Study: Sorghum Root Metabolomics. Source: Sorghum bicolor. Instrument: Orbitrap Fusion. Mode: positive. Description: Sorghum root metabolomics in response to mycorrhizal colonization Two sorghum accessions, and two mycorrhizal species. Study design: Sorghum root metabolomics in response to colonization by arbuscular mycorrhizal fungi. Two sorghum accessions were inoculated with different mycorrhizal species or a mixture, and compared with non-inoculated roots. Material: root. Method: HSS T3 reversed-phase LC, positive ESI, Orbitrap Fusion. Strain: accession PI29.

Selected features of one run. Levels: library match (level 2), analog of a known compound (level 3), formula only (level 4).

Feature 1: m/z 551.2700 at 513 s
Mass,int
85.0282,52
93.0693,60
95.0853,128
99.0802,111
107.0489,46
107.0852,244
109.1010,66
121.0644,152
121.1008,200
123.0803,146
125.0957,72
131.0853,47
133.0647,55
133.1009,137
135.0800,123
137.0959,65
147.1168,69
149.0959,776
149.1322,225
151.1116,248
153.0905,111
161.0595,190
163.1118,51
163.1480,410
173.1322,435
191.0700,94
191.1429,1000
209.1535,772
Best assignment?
Ion C25H43O13+, likely [M+H]+ of C25H42O13; structure open. Estimated probability 0.98.
Fragment ions: m/z 85.0282 C4H5O2+ | m/z 93.0693 C7H9+ | m/z 95.0853 C7H11+ | m/z 99.0802 C6H11O+ | m/z 107.0489 C7H7O+ | m/z 107.0852 C8H11+ | m/z 109.1010 C8H13+ | m/z 121.0644 C8H9O+ | m/z 121.1008 C9H13+ | m/z 123.0803 C8H11O+ | m/z 125.0957 C8H13O+ | m/z 131.0853 C10H11+ | m/z 133.0647 C9H9O+ | m/z 133.1009 C10H13+ | m/z 135.0800 C9H11O+ | m/z 137.0959 C9H13O+ | m/z 147.1168 C11H15+ | m/z 149.0959 C10H13O+ | m/z 149.1322 C11H17+ | m/z 151.1116 C10H15O+ | m/z 153.0905 C9H13O2+ | m/z 161.0595 C10H9O2+ | m/z 163.1118 C11H15O+ | m/z 163.1480 C12H19+ | m/z 173.1322 C13H17+ | m/z 191.0700 C11H11O3+ | m/z 191.1429 C13H19O+ | m/z 209.1535 C13H21O2+

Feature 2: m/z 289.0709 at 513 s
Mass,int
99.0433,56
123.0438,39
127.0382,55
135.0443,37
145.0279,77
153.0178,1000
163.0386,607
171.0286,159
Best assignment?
Level 2: Eriodictyol | C15H12O6 | [M+H]+ | O=C1CC(c2ccc(O)c(O)c2)Oc2cc(O)cc(O)c21 Could also be O=C1c2cc(O)cc(O)c2OCC1c1ccc(O)c(O)c1.
Fragment ions: m/z 123.0438 C7H7O2+ | m/z 135.0443 C8H7O2+ | m/z 145.0279 C9H5O2+ | m/z 153.0178 C7H5O4+ | m/z 163.0386 C9H7O3+ | m/z 171.0286 C7H7O5+

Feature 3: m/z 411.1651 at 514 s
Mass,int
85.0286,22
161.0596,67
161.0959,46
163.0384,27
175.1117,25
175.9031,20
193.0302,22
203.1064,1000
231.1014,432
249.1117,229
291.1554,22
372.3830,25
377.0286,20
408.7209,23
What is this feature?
Ion C20H27O9+, likely [M+H]+ of C20H26O9; structure open. Estimated probability 0.79.
Fragment ions: m/z 161.0596 C10H9O2+ | m/z 161.0959 C11H13O+ | m/z 203.1064 C13H15O2+ | m/z 231.1014 C14H15O3+ | m/z 249.1117 C14H17O4+

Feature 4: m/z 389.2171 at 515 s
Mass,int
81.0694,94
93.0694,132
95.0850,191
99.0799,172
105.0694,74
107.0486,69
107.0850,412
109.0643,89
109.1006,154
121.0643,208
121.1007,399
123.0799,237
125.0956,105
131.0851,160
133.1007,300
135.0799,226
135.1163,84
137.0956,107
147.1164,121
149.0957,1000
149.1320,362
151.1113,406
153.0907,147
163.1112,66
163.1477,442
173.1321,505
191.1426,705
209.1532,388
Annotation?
Ion C19H33O8+, likely [M+H]+ of C19H32O8; structure open. Likely class: Fatty Acyls. Estimated probability 0.97.
Fragment ions: m/z 81.0694 C6H9+ | m/z 93.0694 C7H9+ | m/z 95.0850 C7H11+ | m/z 99.0799 C6H11O+ | m/z 105.0694 C8H9+ | m/z 107.0486 C7H7O+ | m/z 107.0850 C8H11+ | m/z 109.0643 C7H9O+ | m/z 109.1006 C8H13+ | m/z 121.0643 C8H9O+ | m/z 121.1007 C9H13+ | m/z 123.0799 C8H11O+ | m/z 125.0956 C8H13O+ | m/z 131.0851 C10H11+ | m/z 133.1007 C10H13+ | m/z 135.0799 C9H11O+ | m/z 135.1163 C10H15+ | m/z 137.0956 C9H13O+ | m/z 147.1164 C11H15+ | m/z 149.0957 C10H13O+ | m/z 149.1320 C11H17+ | m/z 151.1113 C10H15O+ | m/z 153.0907 C9H13O2+ | m/z 163.1112 C11H15O+ | m/z 163.1477 C12H19+ | m/z 173.1321 C13H17+ | m/z 191.1426 C13H19O+ | m/z 209.1532 C13H21O2+

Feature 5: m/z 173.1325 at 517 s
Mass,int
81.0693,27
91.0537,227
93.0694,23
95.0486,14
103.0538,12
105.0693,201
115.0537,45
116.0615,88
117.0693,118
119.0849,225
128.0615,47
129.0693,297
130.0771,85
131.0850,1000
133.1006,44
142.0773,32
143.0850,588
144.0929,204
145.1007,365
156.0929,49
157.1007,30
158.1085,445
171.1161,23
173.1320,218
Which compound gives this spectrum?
Composition C13H17+; not identified further. Estimated probability 1.00.
Fragment ions: m/z 91.0537 C7H7+ loss of C6H10 | m/z 105.0693 C8H9+ loss of C5H8 | m/z 115.0537 C9H7+ loss of C4H10 | m/z 117.0693 C9H9+ loss of C4H8 | m/z 119.0849 C9H11+ loss of C4H6 | m/z 129.0693 C10H9+ loss of C3H8 | m/z 131.0850 C10H11+ loss of C3H6 | m/z 133.1006 C10H13+ loss of C3H4 | m/z 143.0850 C11H11+ loss of C2H6 | m/z 144.0929 C11H12+• | m/z 145.1007 C11H13+ loss of C2H4 | m/z 158.1085 C12H14+• | m/z 173.1320 C13H17+ (precursor)

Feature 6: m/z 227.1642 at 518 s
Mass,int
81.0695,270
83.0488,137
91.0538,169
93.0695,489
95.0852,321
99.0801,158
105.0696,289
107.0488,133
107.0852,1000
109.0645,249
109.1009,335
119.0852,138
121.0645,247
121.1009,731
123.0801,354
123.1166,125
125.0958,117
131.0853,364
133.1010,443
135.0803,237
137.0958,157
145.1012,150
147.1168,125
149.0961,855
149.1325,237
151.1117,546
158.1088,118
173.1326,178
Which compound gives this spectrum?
Ion C13H23O3+, likely [M+H]+ of C13H22O3; structure open. Estimated probability 0.98.
Fragment ions: m/z 81.0695 C6H9+ | m/z 83.0488 C5H7O+ | m/z 91.0538 C7H7+ | m/z 93.0695 C7H9+ | m/z 95.0852 C7H11+ | m/z 99.0801 C6H11O+ | m/z 105.0696 C8H9+ | m/z 107.0488 C7H7O+ | m/z 107.0852 C8H11+ | m/z 109.0645 C7H9O+ | m/z 109.1009 C8H13+ | m/z 119.0852 C9H11+ | m/z 121.0645 C8H9O+ | m/z 121.1009 C9H13+ | m/z 123.0801 C8H11O+ | m/z 123.1166 C9H15+ | m/z 125.0958 C8H13O+ | m/z 131.0853 C10H11+ loss of C3H12O3 | m/z 133.1010 C10H13+ loss of C3H10O3 | m/z 137.0958 C9H13O+ loss of C4H10O2 | m/z 145.1012 C11H13+ loss of C2H10O3 | m/z 147.1168 C11H15+ loss of C2H8O3 | m/z 149.0961 C10H13O+ loss of C3H10O2 | m/z 149.1325 C11H17+ loss of C2H6O3 | m/z 151.1117 C10H15O+ loss of C3H8O2 | m/z 158.1088 C12H14+• | m/z 173.1326 C13H17+ loss of 3 H2O

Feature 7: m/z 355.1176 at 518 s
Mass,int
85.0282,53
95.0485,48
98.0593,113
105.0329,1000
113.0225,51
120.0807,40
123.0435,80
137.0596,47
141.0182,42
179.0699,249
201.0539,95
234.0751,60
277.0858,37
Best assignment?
Composition C20H19O6+; not identified further. Estimated probability 0.92.
Ranked candidates for C20H18O6 [M+H]+: O=C1CC2OC(C(OC(=O)c3ccccc3)c3ccccc3)C(O)C2O1 0.06 | O=C(OCC1OC=CC(OC(=O)c2ccccc2)C1O)c1ccccc1 0.05 | Neoenterocin A, COC(C)=Cc1oc(C(=O)C(=O)c2ccccc2)c2c1C(=O)CC(O)C2 0.04 | none of these 0.85
Fragment ions: m/z 85.0282 C4H5O2+ | m/z 95.0485 C6H7O+ | m/z 105.0329 C7H5O+ | m/z 113.0225 C5H5O3+ | m/z 123.0435 C7H7O2+ | m/z 137.0596 C8H9O2+ | m/z 141.0182 C6H5O4+ | m/z 179.0699 C10H11O3+ | m/z 201.0539 C12H9O3+

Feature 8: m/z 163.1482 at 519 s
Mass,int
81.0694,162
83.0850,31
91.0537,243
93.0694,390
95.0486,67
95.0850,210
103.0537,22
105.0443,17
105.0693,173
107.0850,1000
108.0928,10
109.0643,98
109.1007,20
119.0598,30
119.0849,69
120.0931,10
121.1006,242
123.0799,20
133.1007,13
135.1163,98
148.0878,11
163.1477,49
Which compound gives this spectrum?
Composition C12H19+; not identified further. Estimated probability 1.00.
Fragment ions: m/z 81.0694 C6H9+ loss of C6H10 | m/z 91.0537 C7H7+ loss of C5H12 | m/z 93.0694 C7H9+ loss of C5H10 | m/z 95.0850 C7H11+ loss of C5H8 | m/z 105.0693 C8H9+ loss of C4H10 | m/z 107.0850 C8H11+ loss of C4H8 | m/z 119.0849 C9H11+ loss of C3H8 | m/z 121.1006 C9H13+ loss of C3H6 | m/z 135.1163 C10H15+ loss of C2H4 | m/z 163.1477 C12H19+ (precursor)

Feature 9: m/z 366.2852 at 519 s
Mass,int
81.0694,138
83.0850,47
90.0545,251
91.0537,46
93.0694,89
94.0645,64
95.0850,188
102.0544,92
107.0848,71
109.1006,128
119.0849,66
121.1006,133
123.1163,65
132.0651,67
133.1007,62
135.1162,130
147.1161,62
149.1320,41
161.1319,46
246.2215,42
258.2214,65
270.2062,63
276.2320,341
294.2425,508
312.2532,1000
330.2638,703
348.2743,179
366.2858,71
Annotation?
Ion C18H40NO6+, likely [M+H]+ of C18H39NO6; structure open. Estimated probability 0.95.
Fragment ions: m/z 81.0694 C6H9+ | m/z 83.0850 C6H11+ | m/z 90.0545 C3H8NO2+ | m/z 91.0537 C7H7+ | m/z 93.0694 C7H9+ | m/z 94.0645 C6H8N+ | m/z 95.0850 C7H11+ | m/z 102.0544 C4H8NO2+ | m/z 107.0848 C8H11+ | m/z 109.1006 C8H13+ | m/z 119.0849 C9H11+ | m/z 121.1006 C9H13+ | m/z 123.1163 C9H15+ | m/z 132.0651 C5H10NO3+ | m/z 133.1007 C10H13+ | m/z 135.1162 C10H15+ | m/z 147.1161 C11H15+ | m/z 149.1320 C11H17+ | m/z 161.1319 C12H17+ | m/z 246.2215 C17H28N+ | m/z 270.2062 C15H28NO3+ loss of C3H12O3 | m/z 276.2320 C18H30NO+ loss of H10O5 | m/z 294.2425 C18H32NO2+ loss of H8O4 | m/z 312.2532 C18H34NO3+ loss of 3 H2O | m/z 366.2858 C18H40NO6+ (precursor)

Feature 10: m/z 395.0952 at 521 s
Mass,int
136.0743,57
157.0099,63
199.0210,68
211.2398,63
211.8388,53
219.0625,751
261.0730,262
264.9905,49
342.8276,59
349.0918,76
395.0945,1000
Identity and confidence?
[M+Na]+ of C16H20O10: O=C(OCC(O)COC1OC(C(=O)O)C(O)C(O)C1O)c1ccccc1, or an isomer much like it. Likely class: Organooxygen compounds. Estimated probability 0.95.
Fragment ions: m/z 157.0099 C4H6NaO5+ | m/z 199.0210 C6H8NaO6+ | m/z 219.0625 C10H12NaO4+ | m/z 261.0730 C12H14NaO5+ | m/z 395.0945 C16H20NaO10+ (precursor)

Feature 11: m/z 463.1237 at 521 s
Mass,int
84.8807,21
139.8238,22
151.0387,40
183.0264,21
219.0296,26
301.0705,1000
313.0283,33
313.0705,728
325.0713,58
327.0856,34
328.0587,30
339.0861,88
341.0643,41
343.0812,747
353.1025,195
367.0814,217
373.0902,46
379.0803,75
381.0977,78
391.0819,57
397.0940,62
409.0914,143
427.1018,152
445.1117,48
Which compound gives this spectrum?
Composition C22H23O11+; not identified further. Estimated probability 1.00.
Fragment ions: m/z 151.0387 C8H7O3+ | m/z 301.0705 C16H13O6+ | m/z 313.0705 C17H13O6+ | m/z 339.0861 C19H15O6+ | m/z 341.0643 C18H13O7+ | m/z 373.0902 C19H17O8+ loss of C3H6O3 | m/z 379.0803 C21H15O7+ loss of CH8O4 | m/z 409.0914 C22H17O8+ loss of 3 H2O | m/z 427.1018 C22H19O9+ loss of 2 H2O | m/z 445.1117 C22H21O10+ loss of H2O

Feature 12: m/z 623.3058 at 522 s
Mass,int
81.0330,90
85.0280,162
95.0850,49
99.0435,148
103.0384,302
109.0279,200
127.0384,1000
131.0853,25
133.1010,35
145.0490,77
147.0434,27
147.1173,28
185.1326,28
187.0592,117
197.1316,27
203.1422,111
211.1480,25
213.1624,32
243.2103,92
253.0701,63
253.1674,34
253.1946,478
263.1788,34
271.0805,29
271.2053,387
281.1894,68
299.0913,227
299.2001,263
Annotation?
Composition C32H47O12+; not identified further. Estimated probability 0.95.
Fragment ions: m/z 81.0330 C5H5O+ | m/z 85.0280 C4H5O2+ | m/z 95.0850 C7H11+ | m/z 99.0435 C5H7O2+ | m/z 103.0384 C4H7O3+ | m/z 109.0279 C6H5O2+ | m/z 127.0384 C6H7O3+ | m/z 145.0490 C6H9O4+ | m/z 187.0592 C8H11O5+ | m/z 203.1422 C14H19O+ | m/z 243.2103 C18H27+ | m/z 253.0701 C12H13O6+ | m/z 253.1946 C19H25+ | m/z 271.2053 C19H27O+ | m/z 281.1894 C20H25O+ | m/z 299.2001 C20H27O2+

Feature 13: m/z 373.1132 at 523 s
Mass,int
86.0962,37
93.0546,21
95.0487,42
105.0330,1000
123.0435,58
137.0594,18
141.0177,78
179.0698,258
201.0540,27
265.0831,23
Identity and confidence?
C16H20O10, [M+H]+: 6-(3-benzoyloxy-2-hydroxypropoxy)-3,4,5-trihydroxyoxane-2-carboxylic acid or an isomer (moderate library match). O=C(OCC(O)COC1OC(C(=O)O)C(O)C(O)C1O)c1ccccc1. Compound class: Organic oxygen compounds / Organooxygen compounds.
Fragment ions: m/z 95.0487 C6H7O+ | m/z 105.0330 C7H5O+ | m/z 123.0435 C7H7O2+ | m/z 141.0177 C6H5O4+ | m/z 179.0698 C10H11O3+ | m/z 201.0540 C12H9O3+

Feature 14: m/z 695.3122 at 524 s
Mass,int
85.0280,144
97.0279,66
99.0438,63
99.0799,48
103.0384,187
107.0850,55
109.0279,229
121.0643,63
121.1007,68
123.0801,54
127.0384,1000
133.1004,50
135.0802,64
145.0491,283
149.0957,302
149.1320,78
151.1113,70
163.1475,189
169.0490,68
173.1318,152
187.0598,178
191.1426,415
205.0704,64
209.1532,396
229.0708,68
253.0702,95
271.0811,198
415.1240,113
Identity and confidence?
Ion C31H51O17+, likely [M+H]+ of C31H50O17; structure open. Estimated probability 0.95.
Fragment ions: m/z 85.0280 C4H5O2+ | m/z 97.0279 C5H5O2+ | m/z 99.0438 C5H7O2+ | m/z 99.0799 C6H11O+ | m/z 103.0384 C4H7O3+ | m/z 107.0850 C8H11+ | m/z 109.0279 C6H5O2+ | m/z 121.0643 C8H9O+ | m/z 121.1007 C9H13+ | m/z 123.0801 C8H11O+ | m/z 127.0384 C6H7O3+ | m/z 133.1004 C10H13+ | m/z 135.0802 C9H11O+ | m/z 145.0491 C6H9O4+ | m/z 149.0957 C10H13O+ | m/z 149.1320 C11H17+ | m/z 151.1113 C10H15O+ | m/z 163.1475 C12H19+ | m/z 169.0490 C8H9O4+ | m/z 173.1318 C13H17+ | m/z 187.0598 C8H11O5+ | m/z 191.1426 C13H19O+ | m/z 205.0704 C8H13O6+ | m/z 209.1532 C13H21O2+ | m/z 229.0708 C10H13O6+ | m/z 253.0702 C12H13O6+ | m/z 271.0811 C12H15O7+

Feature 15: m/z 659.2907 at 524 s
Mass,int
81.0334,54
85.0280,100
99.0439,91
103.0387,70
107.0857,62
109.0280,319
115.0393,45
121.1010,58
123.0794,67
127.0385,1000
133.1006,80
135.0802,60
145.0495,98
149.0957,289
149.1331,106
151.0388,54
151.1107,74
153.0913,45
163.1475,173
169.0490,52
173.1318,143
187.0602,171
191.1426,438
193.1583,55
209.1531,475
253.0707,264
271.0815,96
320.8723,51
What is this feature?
Composition C31H47O15+; not identified further. Likely class: Saccharolipids. Estimated probability 0.94.
Fragment ions: m/z 81.0334 C5H5O+ | m/z 85.0280 C4H5O2+ | m/z 99.0439 C5H7O2+ | m/z 103.0387 C4H7O3+ | m/z 107.0857 C8H11+ | m/z 109.0280 C6H5O2+ | m/z 115.0393 C5H7O3+ | m/z 121.1010 C9H13+ | m/z 123.0794 C8H11O+ | m/z 127.0385 C6H7O3+ | m/z 133.1006 C10H13+ | m/z 135.0802 C9H11O+ | m/z 145.0495 C6H9O4+ | m/z 149.0957 C10H13O+ | m/z 151.0388 C8H7O3+ | m/z 151.1107 C10H15O+ | m/z 153.0913 C9H13O2+ | m/z 163.1475 C12H19+ | m/z 169.0490 C8H9O4+ | m/z 173.1318 C13H17+ | m/z 187.0602 C8H11O5+ | m/z 191.1426 C13H19O+ | m/z 193.1583 C13H21O+ | m/z 209.1531 C13H21O2+ | m/z 253.0707 C12H13O6+

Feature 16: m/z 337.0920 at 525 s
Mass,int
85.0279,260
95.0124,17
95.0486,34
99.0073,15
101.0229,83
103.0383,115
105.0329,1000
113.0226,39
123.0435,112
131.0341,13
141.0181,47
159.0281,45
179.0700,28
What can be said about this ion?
Best ion formula, uncertain: C16H17O8+. Estimated probability 0.85.
Fragment ions: m/z 85.0279 C4H5O2+ | m/z 101.0229 C4H5O3+ | m/z 103.0383 C4H7O3+ | m/z 105.0329 C7H5O+ | m/z 123.0435 C7H7O2+ | m/z 141.0181 C6H5O4+ | m/z 159.0281 C6H7O5+

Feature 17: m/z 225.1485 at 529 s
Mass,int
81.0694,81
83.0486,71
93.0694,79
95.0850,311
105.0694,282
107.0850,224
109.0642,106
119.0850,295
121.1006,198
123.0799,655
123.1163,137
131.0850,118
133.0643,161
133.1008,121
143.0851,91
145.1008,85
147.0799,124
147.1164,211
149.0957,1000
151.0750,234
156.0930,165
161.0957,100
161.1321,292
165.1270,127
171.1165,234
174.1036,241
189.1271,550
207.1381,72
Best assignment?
Ion C13H21O3+, likely [M+H]+ of C13H20O3; structure open. Estimated probability 0.96.
Fragment ions: m/z 81.0694 C6H9+ | m/z 83.0486 C5H7O+ | m/z 93.0694 C7H9+ | m/z 95.0850 C7H11+ | m/z 105.0694 C8H9+ | m/z 107.0850 C8H11+ | m/z 109.0642 C7H9O+ | m/z 119.0850 C9H11+ | m/z 121.1006 C9H13+ | m/z 123.0799 C8H11O+ | m/z 123.1163 C9H15+ | m/z 131.0850 C10H11+ loss of C3H10O3 | m/z 133.1008 C10H13+ loss of C3H8O3 | m/z 143.0851 C11H11+ loss of C2H10O3 | m/z 145.1008 C11H13+ loss of C2H8O3 | m/z 147.0799 C10H11O+ loss of C3H10O2 | m/z 147.1164 C11H15+ loss of C2H6O3 | m/z 149.0957 C10H13O+ loss of C3H8O2 | m/z 151.0750 C9H11O2+ loss of C4H10O | m/z 156.0930 C12H12+• | m/z 161.0957 C11H13O+ loss of C2H8O2 | m/z 161.1321 C12H17+ loss of CH2O2 + H2O | m/z 165.1270 C11H17O+ loss of C2H4O2 | m/z 171.1165 C13H15+ loss of 3 H2O | m/z 174.1036 C12H14O+• | m/z 189.1271 C13H17O+ loss of 2 H2O | m/z 207.1381 C13H19O2+ loss of H2O

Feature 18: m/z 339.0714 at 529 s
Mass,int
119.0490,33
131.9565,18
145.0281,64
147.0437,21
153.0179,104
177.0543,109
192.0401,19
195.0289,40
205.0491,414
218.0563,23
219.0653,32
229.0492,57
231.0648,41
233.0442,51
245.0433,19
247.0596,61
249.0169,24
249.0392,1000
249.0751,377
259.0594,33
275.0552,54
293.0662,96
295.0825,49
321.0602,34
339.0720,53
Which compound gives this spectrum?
Ion C15H15O9+, likely [M+H]+ of C15H14O9; structure open. Estimated probability 0.98.
Fragment ions: m/z 145.0281 C9H5O2+ | m/z 153.0179 C7H5O4+ | m/z 177.0543 C10H9O3+ | m/z 205.0491 C11H9O4+ | m/z 229.0492 C13H9O4+ | m/z 231.0648 C13H11O4+ | m/z 233.0442 C12H9O5+ | m/z 247.0596 C13H11O5+ loss of C2H4O4 | m/z 249.0392 C12H9O6+ loss of C3H6O3 | m/z 249.0751 C13H13O5+ loss of C2H2O4 | m/z 339.0720 C15H15O9+ (precursor)

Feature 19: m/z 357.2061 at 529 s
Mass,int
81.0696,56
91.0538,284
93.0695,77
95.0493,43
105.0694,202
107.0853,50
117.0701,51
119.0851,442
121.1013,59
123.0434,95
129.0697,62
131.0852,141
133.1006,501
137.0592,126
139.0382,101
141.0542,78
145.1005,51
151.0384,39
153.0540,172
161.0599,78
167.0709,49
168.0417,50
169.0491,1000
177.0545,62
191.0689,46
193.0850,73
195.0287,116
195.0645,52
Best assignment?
Composition C22H29O4+; not identified further. Likely class: Prenol lipids. Estimated probability 1.00.
Ranked candidates for C22H28O4 [M+H]+: C=C1CCCC23OC4=C(CC2(C)C(C)CCC13C)C(=O)C(OC)=CC4=O 0.06 | Neodactyloquinone, C=C1CCCC2C1(C)CCC1(C)CC3=C(OC21C)C(=O)C=C(OC)C3=O 0.04 | C=C1CCCC2=C1C(C)CC(C)C2(C)CC1=C(O)C(=O)C=C(OC)C1=O 0.04 | COC1=CC(=O)C2=C(CC3(C)C(C)CCC45CC4(C)CCCC35O2)C1=O 0.03 | none of these 0.83
Fragment ions: m/z 81.0696 C6H9+ | m/z 91.0538 C7H7+ | m/z 93.0695 C7H9+ | m/z 95.0493 C6H7O+ | m/z 105.0694 C8H9+ | m/z 107.0853 C8H11+ | m/z 117.0701 C9H9+ | m/z 119.0851 C9H11+ | m/z 121.1013 C9H13+ | m/z 123.0434 C7H7O2+ | m/z 129.0697 C10H9+ | m/z 131.0852 C10H11+ | m/z 133.1006 C10H13+ | m/z 137.0592 C8H9O2+ | m/z 139.0382 C7H7O3+ | m/z 141.0542 C7H9O3+ | m/z 145.1005 C11H13+ | m/z 153.0540 C8H9O3+ | m/z 161.0599 C10H9O2+ | m/z 169.0491 C8H9O4+ | m/z 177.0545 C10H9O3+ | m/z 191.0689 C11H11O3+ | m/z 193.0850 C11H13O3+ | m/z 195.0645 C10H11O4+

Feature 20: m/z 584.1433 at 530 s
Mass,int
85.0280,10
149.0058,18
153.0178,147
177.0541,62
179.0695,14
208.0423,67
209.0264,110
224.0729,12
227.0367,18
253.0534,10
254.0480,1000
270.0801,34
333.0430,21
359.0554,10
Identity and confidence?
No confident match or formula.

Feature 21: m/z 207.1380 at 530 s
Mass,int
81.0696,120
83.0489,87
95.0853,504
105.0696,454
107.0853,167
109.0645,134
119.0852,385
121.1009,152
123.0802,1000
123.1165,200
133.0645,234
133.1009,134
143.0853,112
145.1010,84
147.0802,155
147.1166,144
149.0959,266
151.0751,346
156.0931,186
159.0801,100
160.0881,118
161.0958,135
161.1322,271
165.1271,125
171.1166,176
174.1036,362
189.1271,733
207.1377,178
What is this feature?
Composition C13H19O2+; not identified further. Estimated probability 1.00.
Fragment ions: m/z 81.0696 C6H9+ | m/z 83.0489 C5H7O+ | m/z 95.0853 C7H11+ | m/z 105.0696 C8H9+ | m/z 107.0853 C8H11+ | m/z 109.0645 C7H9O+ loss of C6H10O | m/z 119.0852 C9H11+ loss of C4H8O2 | m/z 121.1009 C9H13+ loss of C4H6O2 | m/z 123.0802 C8H11O+ loss of C5H8O | m/z 123.1165 C9H15+ loss of C4H4O2 | m/z 133.0645 C9H9O+ loss of C4H10O | m/z 133.1009 C10H13+ loss of C3H6O2 | m/z 143.0853 C11H11+ loss of C2H8O2 | m/z 145.1010 C11H13+ loss of C2H6O2 | m/z 147.0802 C10H11O+ loss of C3H8O | m/z 147.1166 C11H15+ loss of C2H4O2 | m/z 149.0959 C10H13O+ loss of C3H6O | m/z 151.0751 C9H11O2+ loss of C4H8 | m/z 156.0931 C12H12+• | m/z 159.0801 C11H11O+ loss of C2H8O | m/z 160.0881 C11H12O+• | m/z 161.0958 C11H13O+ loss of C2H6O | m/z 161.1322 C12H17+ loss of CH2O2 | m/z 165.1271 C11H17O+ loss of C2H2O | m/z 171.1166 C13H15+ loss of 2 H2O | m/z 174.1036 C12H14O+• | m/z 189.1271 C13H17O+ loss of H2O | m/z 207.1377 C13H19O2+ (precursor)

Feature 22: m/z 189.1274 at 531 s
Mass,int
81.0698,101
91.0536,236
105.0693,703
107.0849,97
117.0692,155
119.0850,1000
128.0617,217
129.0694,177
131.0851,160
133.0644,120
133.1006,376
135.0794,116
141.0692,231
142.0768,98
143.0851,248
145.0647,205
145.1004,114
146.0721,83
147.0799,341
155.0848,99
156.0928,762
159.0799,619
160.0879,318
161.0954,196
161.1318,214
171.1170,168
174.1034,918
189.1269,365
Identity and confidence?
Composition C13H17O+; not identified further. Estimated probability 1.00.
Fragment ions: m/z 81.0698 C6H9+ | m/z 91.0536 C7H7+ loss of C6H10O | m/z 105.0693 C8H9+ loss of C5H8O | m/z 107.0849 C8H11+ loss of C5H6O | m/z 117.0692 C9H9+ loss of C4H8O | m/z 119.0850 C9H11+ loss of C4H6O | m/z 128.0617 C10H8+• | m/z 129.0694 C10H9+ loss of C3H8O | m/z 131.0851 C10H11+ loss of C3H6O | m/z 133.0644 C9H9O+ loss of C4H8 | m/z 133.1006 C10H13+ loss of C3H4O | m/z 135.0794 C9H11O+ loss of C4H6 | m/z 141.0692 C11H9+ loss of C2H8O | m/z 143.0851 C11H11+ loss of C2H6O | m/z 145.0647 C10H9O+ loss of C3H8 | m/z 145.1004 C11H13+ loss of C2H4O | m/z 147.0799 C10H11O+ loss of C3H6 | m/z 155.0848 C12H11+ loss of CH6O | m/z 156.0928 C12H12+• | m/z 159.0799 C11H11O+ loss of C2H6 | m/z 160.0879 C11H12O+• | m/z 161.0954 C11H13O+ loss of C2H4 | m/z 161.1318 C12H17+ loss of CO | m/z 171.1170 C13H15+ loss of H2O | m/z 174.1034 C12H14O+• | m/z 189.1269 C13H17O+ (precursor)
